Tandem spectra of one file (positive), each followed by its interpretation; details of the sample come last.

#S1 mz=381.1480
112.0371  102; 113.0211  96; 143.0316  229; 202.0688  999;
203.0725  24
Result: Composition C12H26N2NaO10+; not identified further. Elutes at 35 s.
Assigned peaks: 202.0688 = C6H13NNaO5+; 143.0316 = C4H8NaO4+; 113.0211 = C3H6NaO3+; 112.0371 = C3H7NNaO2+

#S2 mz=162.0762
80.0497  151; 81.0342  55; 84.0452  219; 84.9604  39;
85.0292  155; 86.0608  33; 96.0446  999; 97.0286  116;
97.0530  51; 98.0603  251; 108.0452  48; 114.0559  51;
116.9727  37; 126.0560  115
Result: Composition C6H12NO4+; not identified further. Likely class: Organooxygen compounds. Possibly formed in the source. Elutes at 34 s.
Assigned peaks: 126.0560 = C6H8NO2+; 114.0559 = C5H8NO2+; 108.0452 = C6H6NO+; 98.0603 = C5H8NO+; 97.0286 = C5H5O2+; 96.0446 = C5H6NO+; 85.0292 = C4H5O2+; 84.0452 = C4H6NO+; 81.0342 = C5H5O+; 80.0497 = C5H6N+

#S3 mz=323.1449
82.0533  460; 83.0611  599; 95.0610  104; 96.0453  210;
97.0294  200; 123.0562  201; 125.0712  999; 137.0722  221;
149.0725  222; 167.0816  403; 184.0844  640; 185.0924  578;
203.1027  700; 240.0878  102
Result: Ion C12H23N2O8+, likely [M+H]+ of C12H22N2O8; structure open. Elutes at 36 s.
Assigned peaks: 240.0878 = C11H14NO5+; 203.1027 = C8H15N2O4+; 185.0924 = C8H13N2O3+; 184.0844 = C8H12N2O3+•; 167.0816 = C8H11N2O2+; 149.0725 = C8H9N2O+; 137.0722 = C7H9N2O+; 125.0712 = C6H9N2O+; 123.0562 = C6H7N2O+; 97.0294 = C5H5O2+; 96.0453 = C5H6NO+; 95.0610 = C5H7N2+; 83.0611 = C4H7N2+

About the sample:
Instrument: Thermo Fusion
Run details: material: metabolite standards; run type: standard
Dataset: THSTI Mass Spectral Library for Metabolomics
Keywords: metabolomics, standards
MassIVE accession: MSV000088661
